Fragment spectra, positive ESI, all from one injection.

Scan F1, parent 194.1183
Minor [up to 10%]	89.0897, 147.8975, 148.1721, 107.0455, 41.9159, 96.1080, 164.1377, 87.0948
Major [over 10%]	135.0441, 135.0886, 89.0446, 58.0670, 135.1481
Composition C11H16NO2+; not identified further. Observed at 24 s.
Peak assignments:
  135.0441 C8H7O2+ (loss of C3H9N)

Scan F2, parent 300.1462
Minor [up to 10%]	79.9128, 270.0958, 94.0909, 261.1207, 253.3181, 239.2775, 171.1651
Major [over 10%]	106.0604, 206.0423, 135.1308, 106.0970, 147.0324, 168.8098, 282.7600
No annotation. Observed at 27 s.

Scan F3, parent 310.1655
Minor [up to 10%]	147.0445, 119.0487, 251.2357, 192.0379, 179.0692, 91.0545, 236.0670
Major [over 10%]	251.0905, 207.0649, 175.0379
Putatively Sinapine (C16H24NO5, [M]+): COc1cc(C=CC(=O)OCC[N+](C)(C)C)cc(OC)c1O. Compound class: Phenylpropanoids and polyketides / Cinnamic acids and derivatives. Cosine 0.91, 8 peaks. Observed at 30 s.
Peak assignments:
  91.0545 C7H7+ benzyl/tropylium
  119.0487 C8H7O+
  147.0445 C9H7O2+ coumaroyl acylium
  179.0692 C10H11O3+ (piece *C=Cc1cc(OC)c(O)c(OC)c1)
  207.0649 C11H11O4+ (piece *C(=O)C=Cc1cc(OC)c(O)c(OC)c1)
  251.0905 C13H15O5+ (piece *CCOC(=O)C=Cc1cc(OC)c(O)c(OC)c1)

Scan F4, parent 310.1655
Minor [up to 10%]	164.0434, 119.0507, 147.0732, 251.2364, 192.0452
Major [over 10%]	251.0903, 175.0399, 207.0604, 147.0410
Level 2: Sinapine | C16H24NO5 | [M]+ | COc1cc(C=CC(=O)OCC[N+](C)(C)C)cc(OC)c1O. (Cinnamic acids and derivatives). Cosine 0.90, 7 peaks. Observed at 38 s.
Peak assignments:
  251.0903 C13H15O5+ (piece *CCOC(=O)C=Cc1cc(OC)c(O)c(OC)c1)

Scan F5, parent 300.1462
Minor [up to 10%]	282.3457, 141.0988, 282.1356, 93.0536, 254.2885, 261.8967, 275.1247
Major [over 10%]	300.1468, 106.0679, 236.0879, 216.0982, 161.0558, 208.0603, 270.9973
Unassigned. Observed at 57 s.

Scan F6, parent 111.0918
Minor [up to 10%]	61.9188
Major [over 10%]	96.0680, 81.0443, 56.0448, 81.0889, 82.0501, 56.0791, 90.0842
Composition C6H11N2+; not identified further. Observed at 116 s.
Peak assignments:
  81.0443 C4H5N2+ (loss of C2H6)

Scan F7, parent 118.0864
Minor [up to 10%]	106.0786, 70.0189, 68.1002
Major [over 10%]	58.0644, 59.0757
Composition C5H12NO2+; not identified further. Observed at 119 s.
Peak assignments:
  58.0644 C3H8N+ (loss of C2H4O2)

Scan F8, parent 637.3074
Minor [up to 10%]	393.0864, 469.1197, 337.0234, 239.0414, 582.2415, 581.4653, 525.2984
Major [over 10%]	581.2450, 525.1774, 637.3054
No confident match or formula. Observed at 158 s.

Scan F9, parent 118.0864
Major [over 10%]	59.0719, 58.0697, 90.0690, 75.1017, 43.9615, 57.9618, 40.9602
Composition C5H12NO2+; not identified further. Observed at 172 s.

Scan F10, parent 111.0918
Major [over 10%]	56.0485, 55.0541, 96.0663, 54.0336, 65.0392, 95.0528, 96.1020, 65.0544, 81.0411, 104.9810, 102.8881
Composition C6H11N2+; not identified further. Observed at 178 s.
Peak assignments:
  54.0336 C3H4N+ (loss of C3H7N)
  55.0541 C4H7+ (loss of C2H4N2)
  56.0485 C3H6N+ (loss of C3H5N)
  65.0392 C5H5+ (loss of CH6N2)

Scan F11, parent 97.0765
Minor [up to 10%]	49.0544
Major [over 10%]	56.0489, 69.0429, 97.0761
Composition C5H9N2+; not identified further. Observed at 178 s.
Peak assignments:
  56.0489 C3H6N+ (loss of C2H3N)
  97.0761 precursor

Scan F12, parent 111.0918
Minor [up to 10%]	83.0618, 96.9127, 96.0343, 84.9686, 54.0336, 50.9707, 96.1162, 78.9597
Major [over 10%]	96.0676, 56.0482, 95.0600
Composition C6H11N2+; not identified further. Class: Azoles. Observed at 186 s.
Peak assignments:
  54.0336 C3H4N+ (loss of C3H7N)
  95.0600 C5H7N2+ (loss of CH4)

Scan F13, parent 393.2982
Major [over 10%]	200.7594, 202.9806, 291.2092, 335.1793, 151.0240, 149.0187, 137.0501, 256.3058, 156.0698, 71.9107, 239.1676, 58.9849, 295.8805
Unassigned. Observed at 198 s.

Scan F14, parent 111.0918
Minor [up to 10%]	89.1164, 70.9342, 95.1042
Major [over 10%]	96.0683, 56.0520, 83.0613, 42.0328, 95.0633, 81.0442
Composition C6H11N2+; not identified further. Class: Azoles. Observed at 212 s.
Peak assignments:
  42.0328 C2H4N+ (loss of C4H7N)
  81.0442 C4H5N2+ (loss of C2H6)

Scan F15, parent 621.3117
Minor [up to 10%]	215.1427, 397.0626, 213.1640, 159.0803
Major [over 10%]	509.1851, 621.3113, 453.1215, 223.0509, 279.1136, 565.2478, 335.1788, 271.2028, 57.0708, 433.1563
Composition C33H51O7P2+; not identified further. Class: Benzene and substituted derivatives. Observed at 217 s.
Peak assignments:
  213.1640 C16H21+
  215.1427 C15H19O+
  223.0509 C11H12O3P+
  279.1136 C15H20O3P+
  335.1788 C26H23+
  453.1215 C21H27O7P2+
  509.1851 C25H35O7P2+
  565.2478 C29H43O7P2+ (loss of C4H8)
  621.3113 precursor

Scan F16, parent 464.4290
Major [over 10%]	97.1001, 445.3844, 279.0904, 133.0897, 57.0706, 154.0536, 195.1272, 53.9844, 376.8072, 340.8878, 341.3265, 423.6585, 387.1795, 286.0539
No annotation. Observed at 235 s.

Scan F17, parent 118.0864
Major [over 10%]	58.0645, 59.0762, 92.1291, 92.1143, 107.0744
Composition C5H12NO2+; not identified further. Observed at 243 s.
Peak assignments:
  58.0645 C3H8N+ (loss of C2H4O2)

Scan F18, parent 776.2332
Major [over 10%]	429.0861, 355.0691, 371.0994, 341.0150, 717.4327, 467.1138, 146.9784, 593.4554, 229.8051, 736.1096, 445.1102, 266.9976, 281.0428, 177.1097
No confident match or formula. Observed at 252 s.

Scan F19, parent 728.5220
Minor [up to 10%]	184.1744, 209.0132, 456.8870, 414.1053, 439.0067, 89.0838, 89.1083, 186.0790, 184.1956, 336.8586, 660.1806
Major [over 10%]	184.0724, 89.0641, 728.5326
PC 32:3, C40H74NO8P, [M+H]+; phosphatidylcholine by its class-specific fragments. Sum composition; the individual chains are not resolved. Observed at 257 s.
Peak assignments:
  184.0724 C5H15NO4P+

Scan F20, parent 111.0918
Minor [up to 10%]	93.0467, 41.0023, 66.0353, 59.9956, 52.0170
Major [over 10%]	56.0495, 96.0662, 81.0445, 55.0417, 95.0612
Composition C6H11N2+; not identified further. Class: Azoles. Observed at 288 s.
Peak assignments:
  56.0495 C3H6N+ (loss of C3H5N)
  81.0445 C4H5N2+ (loss of C2H6)

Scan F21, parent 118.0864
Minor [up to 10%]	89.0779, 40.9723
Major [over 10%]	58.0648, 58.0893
Composition C5H12NO2+; not identified further. Observed at 296 s.
Peak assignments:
  58.0648 C3H8N+ (loss of C2H4O2)

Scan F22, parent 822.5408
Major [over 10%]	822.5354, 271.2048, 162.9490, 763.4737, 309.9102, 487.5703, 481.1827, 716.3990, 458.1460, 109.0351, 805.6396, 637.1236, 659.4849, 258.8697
Not annotated. Observed at 313 s.

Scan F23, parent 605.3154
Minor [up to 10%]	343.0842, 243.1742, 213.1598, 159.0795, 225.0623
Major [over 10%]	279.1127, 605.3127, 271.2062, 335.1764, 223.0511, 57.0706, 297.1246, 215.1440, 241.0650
Tentative: Bis (2,4-di-tert-butylphenyl) pentaerythritol diphosphite (C33H50O6P2, [M+H]+), CC(C)(C)c1ccc(OP2OCC3(CO2)COP(Oc2ccc(C(C)(C)C)cc2C(C)(C)C)OC3)c(C(C)(C)C)c1, or a close isomer. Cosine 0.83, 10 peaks. Observed at 320 s.
Peak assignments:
  159.0795 C11H11O+
  223.0511 C11H12O3P+
  243.1742 C17H23O+
  271.2062 C19H27O+
  335.1764 C19H28O3P+
  605.3127 precursor

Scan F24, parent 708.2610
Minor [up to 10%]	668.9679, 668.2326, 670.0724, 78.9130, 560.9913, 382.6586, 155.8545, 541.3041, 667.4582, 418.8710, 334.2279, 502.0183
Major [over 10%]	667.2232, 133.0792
No confident match or formula. Observed at 321 s.

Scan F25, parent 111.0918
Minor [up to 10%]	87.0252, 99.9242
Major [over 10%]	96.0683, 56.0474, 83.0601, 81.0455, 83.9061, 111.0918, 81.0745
Composition C6H11N2+; not identified further. Class: Azoles. Observed at 343 s.
Peak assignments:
  81.0455 C4H5N2+ (loss of C2H6)
  83.0601 C4H7N2+ (loss of C2H4)
  111.0918 precursor

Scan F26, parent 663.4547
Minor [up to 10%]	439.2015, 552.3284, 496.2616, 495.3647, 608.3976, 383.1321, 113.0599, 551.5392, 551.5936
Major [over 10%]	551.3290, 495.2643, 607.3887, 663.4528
C42H63O4P, [M+H]+: Tris(2,4-di-tert-butylphenyl)phosphate or an isomer (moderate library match). CC(C)(C)c1ccc(OP(=O)(Oc2ccc(C(C)(C)C)cc2C(C)(C)C)Oc2ccc(C(C)(C)C)cc2C(C)(C)C)c(C(C)(C)C)c1. Class: Organic acids and derivatives / Organic phosphoric acids and derivatives. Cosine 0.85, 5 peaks. Observed at 359 s.
Peak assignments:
  439.2015 C26H32O4P+
  495.2643 C30H40O4P+
  551.3290 C34H48O4P+
  607.3887 C38H56O4P+ (loss of C4H8)
  663.4528 precursor

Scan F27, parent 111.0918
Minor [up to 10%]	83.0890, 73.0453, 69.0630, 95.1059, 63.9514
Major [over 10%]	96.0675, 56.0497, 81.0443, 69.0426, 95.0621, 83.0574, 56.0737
Composition C6H11N2+; not identified further. Class: Azoles. Observed at 416 s.
Peak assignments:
  56.0497 C3H6N+ (loss of C3H5N)
  81.0443 C4H5N2+ (loss of C2H6)

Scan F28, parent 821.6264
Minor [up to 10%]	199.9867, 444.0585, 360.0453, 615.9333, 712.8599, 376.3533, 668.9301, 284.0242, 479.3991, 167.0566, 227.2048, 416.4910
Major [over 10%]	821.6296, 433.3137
Not annotated. Observed at 425 s.

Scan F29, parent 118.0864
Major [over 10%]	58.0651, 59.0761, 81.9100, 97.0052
Composition C5H12NO2+; not identified further. Observed at 438 s.
Peak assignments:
  58.0651 C3H8N+ (loss of C2H4O2)

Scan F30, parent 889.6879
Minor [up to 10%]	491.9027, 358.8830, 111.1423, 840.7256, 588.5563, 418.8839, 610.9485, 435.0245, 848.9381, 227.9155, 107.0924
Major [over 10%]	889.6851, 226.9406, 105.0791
No confident match or formula. Observed at 452 s.

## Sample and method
Organism: Arabidopsis thaliana
Method: Q-TOF positive MS/MS
Genotype: transgenic line 133 (introduced gene)
Data set: Metabolomics Workbench ST000320 - GNPS - Single treatment gene impact on Arabidopsis metabolites
